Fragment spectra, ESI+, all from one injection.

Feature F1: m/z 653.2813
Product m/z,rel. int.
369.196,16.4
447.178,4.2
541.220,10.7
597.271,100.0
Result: Ion C36H40F3N2O6+; neutral C36H39F3N2O6, RDBE 17; structure open. Elutes at 598 s.
Fragment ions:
- 597.271: C34H38F3NO5+•

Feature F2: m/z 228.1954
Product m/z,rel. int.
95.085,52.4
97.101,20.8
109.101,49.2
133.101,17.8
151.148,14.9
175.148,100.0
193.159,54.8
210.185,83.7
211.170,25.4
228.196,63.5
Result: The ion is C13H26NO2+. Class: Fatty Acyls. Elutes at 600 s.
Fragment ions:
- 228.196: C13H26NO2+ precursor
- 211.170: C13H23O2+ (loss of NH3)
- 210.185: C13H24NO+ (loss of H2O)
- 193.159: C13H21O+ (loss of H2O + NH3)
- 175.148: C13H19+ (loss of 2 H2O + NH3)
- 151.148: C11H19+ (loss of C2H7NO2)
- 133.101: C10H13+ (loss of C3H13NO2)
- 109.101: C8H13+ (loss of C5H13NO2)
- 97.101: C7H13+ (loss of C6H13NO2)
- 95.085: C7H11+ (loss of C6H15NO2)

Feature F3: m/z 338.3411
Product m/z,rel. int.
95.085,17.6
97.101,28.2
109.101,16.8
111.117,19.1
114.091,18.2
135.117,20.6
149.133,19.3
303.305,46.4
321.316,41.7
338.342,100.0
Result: Ion C22H44NO+, likely [M+H]+ of C22H43NO; structure open. Class: Fatty Acyls. Elutes at 846 s.
Fragment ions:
- 338.342: C22H44NO+ precursor
- 321.316: C22H41O+ (loss of NH3)
- 303.305: C22H39+ (loss of H2O + NH3)
- 149.133: C11H17+ (loss of C11H27NO)
- 135.117: C10H15+
- 114.091: C6H12NO+
- 111.117: C8H15+
- 109.101: C8H13+
- 97.101: C7H13+
- 95.085: C7H11+

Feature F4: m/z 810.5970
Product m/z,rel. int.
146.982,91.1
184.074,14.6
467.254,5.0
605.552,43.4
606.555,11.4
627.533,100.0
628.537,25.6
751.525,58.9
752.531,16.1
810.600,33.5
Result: The ion is C44H86NNaO8P+. Class: Glycerophospholipids. Elutes at 1331 s.
Fragment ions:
- 810.600: C44H86NNaO8P+ precursor
- 751.525: C41H77NaO8P+ (loss of C3H9N)
- 605.552: C39H73O4+
- 467.254: C23H41NaO6P+
- 146.982: C2H5NaO4P+

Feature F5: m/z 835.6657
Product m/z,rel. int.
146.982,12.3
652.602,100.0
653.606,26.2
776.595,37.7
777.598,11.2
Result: Ion C47H93N2NaO6P+, likely [M+Na]+ of C47H93N2O6P; structure open. Class: Sphingolipids. Elutes at 1397 s.
Fragment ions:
- 776.595: C44H84NNaO6P+ (loss of C3H9N)
- 146.982: C2H5NaO4P+

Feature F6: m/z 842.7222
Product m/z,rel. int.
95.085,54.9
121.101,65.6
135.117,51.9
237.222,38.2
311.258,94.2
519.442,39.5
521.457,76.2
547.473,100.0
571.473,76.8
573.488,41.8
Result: [M+NH4]+ of TG 50:5, C53H92O6 (rule-based lipid annotation). Elutes at 1593 s.
Fragment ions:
- 573.488: C37H65O4+
- 571.473: C37H63O4+
- 547.473: C35H63O4+
- 521.457: C33H61O4+
- 519.442: C33H59O4+
- 311.258: C19H35O3+
- 237.222: C16H29O+
- 135.117: C10H15+
- 121.101: C9H13+
- 95.085: C7H11+

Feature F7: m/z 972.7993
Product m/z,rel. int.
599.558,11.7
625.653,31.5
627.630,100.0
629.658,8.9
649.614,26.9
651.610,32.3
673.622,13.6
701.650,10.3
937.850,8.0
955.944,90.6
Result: The ion is C63H106NO6+. Elutes at 1629 s.
Fragment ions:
- 701.650: C49H83NO+•
- 651.610: C45H79O2+
- 649.614: C42H81O4+
- 629.658: C44H85O+
- 627.630: C40H83O4+
- 625.653: C44H83N+•

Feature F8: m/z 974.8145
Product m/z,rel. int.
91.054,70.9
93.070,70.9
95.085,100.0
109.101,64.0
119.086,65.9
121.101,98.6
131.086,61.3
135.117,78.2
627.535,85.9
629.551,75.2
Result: The ion is C63H108NO6+. Class: Glycerolipids. Elutes at 1651 s.
Fragment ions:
- 629.551: C41H73O4+
- 627.535: C41H71O4+
- 135.117: C10H15+
- 131.086: C10H11+
- 121.101: C9H13+
- 119.086: C9H11+
- 109.101: C8H13+
- 95.085: C7H11+
- 93.070: C7H9+
- 91.054: C7H7+

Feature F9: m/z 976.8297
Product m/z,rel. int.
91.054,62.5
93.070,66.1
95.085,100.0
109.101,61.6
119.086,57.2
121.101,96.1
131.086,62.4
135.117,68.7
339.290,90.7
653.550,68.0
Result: [M+NH4]+ of TG 60:8, C63H106O6 (rule-based lipid annotation). Only the total of carbons and double bonds is known. Elutes at 1670 s.
Fragment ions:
- 653.550: C43H73O4+
- 339.290: C21H39O3+
- 135.117: C10H15+
- 131.086: C10H11+
- 121.101: C9H13+
- 119.086: C9H11+
- 109.101: C8H13+
- 95.085: C7H11+
- 93.070: C7H9+
- 91.054: C7H7+

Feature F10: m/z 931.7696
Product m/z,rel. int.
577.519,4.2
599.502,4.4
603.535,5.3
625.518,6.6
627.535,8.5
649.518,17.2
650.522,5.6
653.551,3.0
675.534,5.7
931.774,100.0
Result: Ion C59H104NaO6+, likely [M+Na]+ of C59H104O6; structure open. Class: Glycerolipids. Elutes at 1680 s.
Fragment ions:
- 931.774: C59H104NaO6+ precursor
- 675.534: C43H72NaO4+
- 627.535: C41H71O4+
- 603.535: C39H71O4+
- 577.519: C37H69O4+

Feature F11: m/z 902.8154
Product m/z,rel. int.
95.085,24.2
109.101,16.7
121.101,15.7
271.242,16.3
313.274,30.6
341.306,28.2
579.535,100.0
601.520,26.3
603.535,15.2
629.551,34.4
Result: triacylglycerol; TG 54:3; C57H104O6; [M+NH4]+. Elutes at 1713 s.
Fragment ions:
- 629.551: C41H73O4+
- 603.535: C39H71O4+
- 601.520: C39H69O4+
- 579.535: C37H71O4+
- 341.306: C21H41O3+
- 313.274: C19H37O3+
- 271.242: C20H31+
- 121.101: C9H13+
- 109.101: C8H13+
- 95.085: C7H11+

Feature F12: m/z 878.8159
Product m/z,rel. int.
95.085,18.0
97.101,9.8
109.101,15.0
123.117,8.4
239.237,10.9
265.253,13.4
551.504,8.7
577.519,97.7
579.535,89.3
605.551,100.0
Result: [M+NH4]+ of TG 52:1, C55H104O6 (rule-based lipid annotation). Elutes at 1730 s.
Fragment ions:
- 605.551: C39H73O4+
- 579.535: C37H71O4+
- 577.519: C37H69O4+
- 551.504: C35H67O4+
- 265.253: C18H33O+
- 239.237: C16H31O+
- 123.117: C9H15+
- 109.101: C8H13+
- 97.101: C7H13+
- 95.085: C7H11+

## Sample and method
Organism: Homo sapiens
Instrument: LTQ Orbitrap Velos
Method: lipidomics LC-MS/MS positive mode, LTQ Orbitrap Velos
Extract: chloroform/methanol lipid phase (MPLEx)
Treatment: Ebola virus infection
Time: 8 h
Material: hepatocarcinoma cell line cells
Data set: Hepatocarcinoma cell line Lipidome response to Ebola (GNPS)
